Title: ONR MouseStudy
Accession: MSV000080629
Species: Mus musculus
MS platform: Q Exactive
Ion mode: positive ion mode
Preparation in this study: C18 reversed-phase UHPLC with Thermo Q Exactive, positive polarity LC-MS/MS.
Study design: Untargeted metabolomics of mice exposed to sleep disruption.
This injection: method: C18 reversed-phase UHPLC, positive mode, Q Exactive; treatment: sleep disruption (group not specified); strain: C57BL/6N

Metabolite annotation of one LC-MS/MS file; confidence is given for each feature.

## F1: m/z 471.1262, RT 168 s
++++ [over 70%]: m/z 147.044 [C9H7O2+]
+++ [30 to 70%]: m/z 177.055 [C10H9O3+], 471.126 [C22H24NaO10+ precursor]
++ [10 to 30%]: m/z 148.047, 309.099
+ [up to 10%]: m/z 97.028 [C5H5O2+], 185.042 [C6H10NaO5+], 351.069 [C14H16NaO9+]
ID: Likely formula C22H24O10 ([M+Na]+, ion C22H24NaO10+). Likely class: Flavonoids. Estimated probability 0.94.
Candidates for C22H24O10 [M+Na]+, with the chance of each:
Sakuranin, COc1cc2c(c(OC3OC(CO)C(O)C(O)C3O)c1)C(=O)CC(c1ccc(O)cc1)O2, p=0.30
COc1cc(O)c(C(=O)C=Cc2ccc(O)cc2)c(OC2OC(CO)C(O)C(O)C2O)c1, p=0.07
COc1cc(OC2OC(CO)C(O)C(O)C2O)cc(O)c1C(=O)C=Cc1ccc(O)cc1, p=0.06
not listed, p=0.57

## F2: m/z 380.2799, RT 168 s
++++ [over 70%]: m/z 380.280 [C22H38NO4+ precursor]
++ [10 to 30%]: m/z 362.269 [C22H36NO3+]
+ [up to 10%]: m/z 58.066 [C3H8N+], 70.065 [C4H8N+], 81.070 [C6H9+], 84.081 [C5H10N+], 91.054 [C7H7+], 93.070 [C7H9+], 95.085 [C7H11+], 96.081 [C6H10N+], 100.075 [C5H10NO+], 105.070 [C8H9+], 107.049 [C7H7O+], 108.081 [C7H10N+], 114.091 [C6H12NO+], 121.065 [C8H9O+], 121.101 [C9H13+], 137.059, 147.044 [C9H7O2+], 167.070 [C9H11O3+], 170.154 [C10H20NO+], 179.070 [C10H11O3+], 181.050 [C9H9O4+], 207.065 [C11H11O4+], 208.069, 240.196 [C14H26NO2+], 258.206 [C14H28NO3+], 259.210, 274.217 [C18H28NO+], 313.107, 326.248 [C22H32NO+], 327.251, 333.133, 344.258 [C22H34NO2+], 363.179, 363.274
ID: Likely formula C22H37NO4 ([M+H]+, ion C22H38NO4+). Estimated probability 0.95.

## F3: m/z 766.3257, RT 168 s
++++ [over 70%]: m/z 359.149 [C20H23O6+]
++ [10 to 30%]: m/z 153.055 [C8H9O3+], 167.070 [C9H11O3+], 327.122 [C19H19O5+], 360.152, 401.160 [C22H25O7+], 447.163 [C23H27O9+]
+ [up to 10%]: m/z 137.060, 147.044 [C9H7O2+], 219.101 [C13H15O3+], 249.112 [C14H17O4+], 253.086 [C16H13O3+], 299.126 [C18H19O4+], 313.106 [C18H17O5+], 328.127, 339.122 [C20H19O5+], 341.137 [C20H21O5+], 369.134 [C21H21O6+], 371.148 [C21H23O6+], 389.160 [C21H25O7+]
ID: Likely formula C37H48O16 ([M+NH4]+, ion C37H52NO16+). Likely class: 2-arylbenzofuran flavonoids. Estimated probability 0.96.

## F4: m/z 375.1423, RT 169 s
++++ [over 70%]: m/z 147.044 [C9H7O2+]
+++ [30 to 70%]: m/z 73.029 [C3H5O2+], 137.060, 153.018 [C7H5O4+], 161.060 [C10H9O2+], 179.070 [C10H11O3+], 253.085 [C16H13O3+], 294.075 [C14H14O7+•]
++ [10 to 30%]: m/z 55.018 [C3H3O+], 81.070 [C6H9+], 107.049 [C7H7O+], 119.049 [C8H7O+], 149.060 [C9H9O2+], 151.076 [C9H11O2+], 159.049, 167.070 [C9H11O3+], 170.996, 209.117 [C12H17O3+], 226.049, 269.069, 270.088 [C16H14O4+•], 271.059 [C15H11O5+], 273.112 [C16H17O4+], 285.112 [C17H17O4+], 287.079, 295.190, 311.091 [C18H15O5+], 311.185, 325.106 [C19H17O5+], 333.035, 345.134 [C19H21O6+], 357.133 [C20H21O6+]
+ [up to 10%]: m/z 191.071 [C11H11O3+], 254.089, 283.096 [C17H15O4+], 351.046
ID: The ion is C20H23O7+. Estimated probability 0.98.
Candidates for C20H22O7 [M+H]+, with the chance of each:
COc1cc(C2Oc3c(OC)cc(C(=O)CCO)cc3C2CO)ccc1O, p=0.17
COc1cc(C2Oc3cc(C=CCO)cc(OC)c3OC2CO)ccc1O, p=0.03
not listed, p=0.80

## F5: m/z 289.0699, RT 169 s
++++ [over 70%]: m/z 149.023 [C8H5O3+], 153.018 [C7H5O4+]
+++ [30 to 70%]: m/z 107.049 [C7H7O+], 215.070 [C13H11O3+], 243.065 [C14H11O4+]
++ [10 to 30%]: m/z 167.034 [C8H7O4+], 195.029 [C9H7O5+ from *C1Oc2cc(O)cc(O)c2C(=O)C1O], 216.074, 271.060 [C15H11O5+]
+ [up to 10%]: m/z 135.044 [C8H7O2+], 150.027, 154.022, 168.037, 244.068, 289.069 [C15H13O6+ precursor]
ID: Dihydrokaempferol, C15H12O6, [M+H]+, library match (level 2). SMILES O=C1c2c(O)cc(O)cc2OC(c2ccc(O)cc2)C1O. Class: Flavonoids.

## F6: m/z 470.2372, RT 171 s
++++ [over 70%]: m/z 147.044 [C9H7O2+]
++ [10 to 30%]: m/z 309.098 [C15H17O7+]
+ [up to 10%]: m/z 148.047, 177.055 [C10H9O3+]
ID: Likely formula C23H32O9 ([M+NH4]+, ion C23H36NO9+). Likely class: Fatty Acyls. Estimated probability 0.97.

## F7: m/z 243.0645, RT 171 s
++++ [over 70%]: m/z 149.023 [C8H5O3+], 215.070 [C13H11O3+]
+++ [30 to 70%]: m/z 243.065 [C14H11O4+ precursor]
++ [10 to 30%]: m/z 216.074
+ [up to 10%]: m/z 70.065, 71.049, 73.065, 81.070, 91.054 [C7H7+], 93.070, 95.049 [C6H7O+], 95.086, 97.065, 98.060, 99.080, 109.101, 113.060, 121.028 [C7H5O2+], 147.044 [C9H7O2+], 150.026, 151.039 [C8H7O3+], 182.154, 183.138
ID: The ion is C14H11O4+. Estimated probability 1.00.

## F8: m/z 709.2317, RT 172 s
++++ [over 70%]: m/z 363.090 [C12H20NaO11+], 365.105 [C12H22NaO11+]
+++ [30 to 70%]: m/z 107.049, 121.065 [C8H9O+], 709.228 [C31H42NaO17+ precursor]
++ [10 to 30%]: m/z 122.068, 137.060, 161.060, 165.055 [C9H9O3+], 347.097, 353.100 [C18H18NaO6+], 364.093, 366.111, 369.131 [C19H22NaO6+], 385.125 [C19H22NaO7+]
+ [up to 10%]: m/z 140.068, 143.047 [C8H8NaO+], 147.044, 167.070, 305.084 [C10H18NaO9+]
ID: C31H42O17, [M+Na]+: Excelside b or an isomer (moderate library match). CC=C1C(OC2OC(COC3OC(CO)C(O)C(O)C3O)C(O)C(O)C2O)OC=C(C(=O)OC)C1CC(=O)OCCc1ccc(O)cc1. Belongs to Prenol lipids.

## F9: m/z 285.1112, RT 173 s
++++ [over 70%]: m/z 253.086 [C16H13O3+]
++ [10 to 30%]: m/z 161.060 [C10H9O2+], 221.060 [C15H9O2+], 225.091 [C15H13O2+], 254.089, 285.111 [C17H17O4+ precursor]
+ [up to 10%]: m/z 193.065 [C14H9O+]
ID: The ion is C17H17O4+. Estimated probability 1.00.
Candidates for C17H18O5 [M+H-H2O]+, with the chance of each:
guaiacyl chalcone, COc1cc(C=CC(O)c2ccc(O)c(OC)c2)ccc1O, p=0.40
not listed, p=0.60

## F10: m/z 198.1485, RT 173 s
++++ [over 70%]: m/z 198.149 [C11H20NO2+ precursor]
+++ [30 to 70%]: m/z 180.138 [C11H18NO+]
++ [10 to 30%]: m/z 154.123 [C9H16NO+]
+ [up to 10%]: m/z 55.055 [C4H7+], 57.070 [C4H9+], 67.055 [C5H7+], 69.070 [C5H9+], 71.049 [C4H7O+], 74.097 [C4H12N+], 79.054 [C6H7+], 81.070 [C6H9+], 83.086 [C6H11+], 84.045 [C4H6NO+], 85.065 [C5H9O+], 91.054 [C7H7+], 93.070 [C7H9+], 95.049 [C6H7O+], 95.085 [C7H11+], 97.101 [C7H13+], 100.076 [C5H10NO+], 106.992, 107.085 [C8H11+], 109.065 [C7H9O+], 109.101 [C8H13+], 111.080 [C7H11O+], 121.101 [C9H13+], 125.002, 133.101 [C10H13+], 135.117 [C10H15+], 137.060, 138.091 [C8H12NO+], 140.047, 152.143 [C10H18N+], 158.003, 163.148, 181.141
ID: The ion is C11H20NO2+. Estimated probability 0.96.

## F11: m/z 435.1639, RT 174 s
++++ [over 70%]: m/z 167.070 [C9H11O3+], 181.049 [C9H9O4+]
+++ [30 to 70%]: m/z 233.081 [C13H13O4+]
++ [10 to 30%]: m/z 107.049 [C7H7O+], 182.053, 187.075 [C12H11O2+], 417.154 [C22H25O8+]
+ [up to 10%]: m/z 127.039 [C6H7O3+], 145.065 [C10H9O+], 161.060 [C10H9O2+], 168.074, 173.060 [C11H9O2+], 201.055 [C12H9O3+], 205.086 [C12H13O3+], 217.086 [C13H13O3+], 219.101 [C13H15O3+], 221.081 [C12H13O4+], 234.084, 235.096 [C13H15O4+], 251.090 [C13H15O5+], 263.091 [C14H15O5+], 387.144 [C21H23O7+], 418.157
ID: Likely formula C22H26O9 ([M+H]+, ion C22H27O9+). Likely class: Furanoid lignans. Estimated probability 0.99.
Candidates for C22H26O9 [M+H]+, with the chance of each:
Ciwujiatone, COc1cc(C(=O)C2COC(c3cc(OC)c(O)c(OC)c3)C2CO)cc(OC)c1O, p=0.45
COc1cc(C2OCC3C2COC3(O)c2cc(OC)c(O)c(OC)c2)cc(OC)c1O (in silico), p=0.03
not listed, p=0.52

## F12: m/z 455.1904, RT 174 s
++++ [over 70%]: m/z 177.055 [C10H9O3+]
++ [10 to 30%]: m/z 145.028 [C9H5O2+], 178.058
+ [up to 10%]: m/z 339.107 [C16H19O8+]
ID: Likely formula C22H30O10 ([M+H]+, ion C22H31O10+). Likely class: Cinnamic acids and derivatives. Estimated probability 0.92.
Candidates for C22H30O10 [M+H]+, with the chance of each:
COc1cc(C=CC(=O)OCC2OC(OC3CCCCC3O)C(O)C(O)C2O)ccc1O (in silico), p=0.17
not listed, p=0.83

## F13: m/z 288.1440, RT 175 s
++++ [over 70%]: m/z 155.107 [C9H15O2+]
+++ [30 to 70%]: m/z 95.086 [C7H11+]
++ [10 to 30%]: m/z 93.070 [C7H9+], 107.049 [C7H7O+], 109.101 [C8H13+], 119.086 [C9H11+], 134.045 [C4H8NO4+], 137.096 [C9H13O+], 149.023 [C8H5O3+], 153.018 [C7H5O4+], 167.034, 215.071, 243.065
+ [up to 10%]: m/z 67.055 [C5H7+], 71.049 [C4H7O+], 85.028 [C4H5O2+], 88.039 [C3H6NO2+], 99.044 [C5H7O2+], 113.060 [C6H9O2+], 147.044 [C9H7O2+], 156.110, 177.054 [C10H9O3+], 271.060
ID: Likely formula C13H21NO6 ([M+H]+, ion C13H22NO6+). Likely class: Carboxylic acids and derivatives. Estimated probability 0.98.

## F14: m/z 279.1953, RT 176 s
++++ [over 70%]: m/z 93.070 [C7H9+], 107.086 [C8H11+], 125.060 [C7H9O2+], 133.101 [C10H13+], 135.117 [C10H15+], 261.185 [C17H25O2+], 279.195 [C17H27O3+ precursor]
+++ [30 to 70%]: m/z 69.070 [C5H9+], 71.050 [C4H7O+], 81.070 [C6H9+], 95.086 [C7H11+], 105.070 [C8H9+], 109.065 [C7H9O+], 109.101 [C8H13+], 111.080 [C7H11O+], 119.085 [C9H11+], 121.101 [C9H13+], 145.101 [C11H13+], 147.117 [C11H15+], 149.133 [C11H17+], 151.076 [C9H11O2+], 157.101, 159.117 [C12H15+], 173.133 [C13H17+], 175.112 [C12H15O+], 193.122 [C12H17O2+], 243.174 [C17H23O+]
++ [10 to 30%]: m/z 69.034 [C4H5O+], 85.029 [C4H5O2+], 95.049 [C6H7O+], 97.065 [C6H9O+], 123.080 [C8H11O+], 123.117 [C9H15+], 131.085 [C10H11+], 201.055, 201.163 [C15H21+]
ID: The ion is C17H27O3+. Estimated probability 1.00.

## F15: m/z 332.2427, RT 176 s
++++ [over 70%]: m/z 137.060, 167.070 [C9H11O3+], 261.185 [C17H25O2+], 279.195 [C17H27O3+]
+++ [30 to 70%]: m/z 133.101 [C10H13+], 175.112 [C12H15O+], 193.122, 243.174 [C17H23O+], 297.205 [C17H29O4+]
++ [10 to 30%]: m/z 60.045, 71.049 [C4H7O+], 81.070 [C6H9+], 93.070 [C7H9+], 95.085 [C7H11+], 99.080 [C6H11O+], 105.070 [C8H9+], 107.085 [C8H11+], 109.101 [C8H13+], 119.085 [C9H11+], 121.101 [C9H13+], 125.060 [C7H9O2+], 127.075 [C7H11O2+], 127.112 [C8H15O+], 135.117 [C10H15+], 147.117 [C11H15+], 149.132 [C11H17+], 153.128 [C10H17O+], 157.101 [C12H13+], 159.117 [C12H15+], 173.132 [C13H17+], 177.055, 181.122 [C11H17O2+], 201.128 [C14H17O+], 201.164 [C15H21+], 262.188, 298.210
ID: Likely formula C17H30O5 ([M+NH4]+, ion C17H34NO5+). Estimated probability 0.95.

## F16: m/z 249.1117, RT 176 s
++++ [over 70%]: m/z 249.112 [C14H17O4+ precursor]
++ [10 to 30%]: m/z 131.086 [C10H11+], 159.080 [C11H11O+], 187.076 [C12H11O2+], 189.091 [C12H13O2+], 204.078 [C12H12O3+•]
+ [up to 10%]: m/z 81.070 [C6H9+], 91.054 [C7H7+], 93.070 [C7H9+], 95.049 [C6H7O+], 95.086 [C7H11+], 97.028 [C5H5O2+], 105.034 [C7H5O+], 105.070 [C8H9+], 111.081 [C7H11O+], 124.087, 128.062 [C10H8+•], 129.070 [C10H9+], 131.049 [C9H7O+], 137.059, 143.085 [C11H11+], 145.065 [C10H9O+], 147.044 [C9H7O2+], 150.091, 157.065 [C11H9O+], 161.096 [C11H13O+], 171.080 [C12H11O+], 173.060 [C11H9O2+], 175.076 [C11H11O2+], 188.079, 191.104, 217.086 [C13H13O3+], 219.102 [C13H15O3+], 221.118 [C13H17O3+], 231.101 [C14H15O3+], 231.138
ID: The ion is C14H17O4+. Estimated probability 1.00.

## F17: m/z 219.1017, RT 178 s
++++ [over 70%]: m/z 189.091 [C12H13O2+], 219.102 [C13H15O3+ precursor]
+++ [30 to 70%]: m/z 174.068 [C11H10O2+•], 201.091 [C13H13O2+]
++ [10 to 30%]: m/z 129.070 [C10H9+], 131.085 [C10H11+], 141.070 [C11H9+], 157.065 [C11H9O+], 159.081 [C11H11O+], 169.065 [C12H9O+], 175.075 [C11H11O2+], 190.094
+ [up to 10%]: m/z 158.073, 170.072, 186.068 [C12H10O2+•], 191.106 [C12H15O2+], 202.094
ID: The ion is C13H15O3+. Estimated probability 1.00.

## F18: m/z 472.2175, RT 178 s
++++ [over 70%]: m/z 177.055 [C10H9O3+]
++ [10 to 30%]: m/z 178.058, 339.108 [C16H19O8+]
+ [up to 10%]: m/z 145.028 [C9H5O2+]
ID: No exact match. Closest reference: Grandidentoside, O=C(C=Cc1ccc(O)c(O)c1)OC1C(OC2CCCCC2O)OC(CO)C(O)C1O ([M+NH4]+ 458.2021), shifted by +14.0157 (+CH2). So [M+NH4]+ of C22H30O10. Most simply one more CH2 (methylated form or homolog), position undetermined. The formula is firmer than the structure.
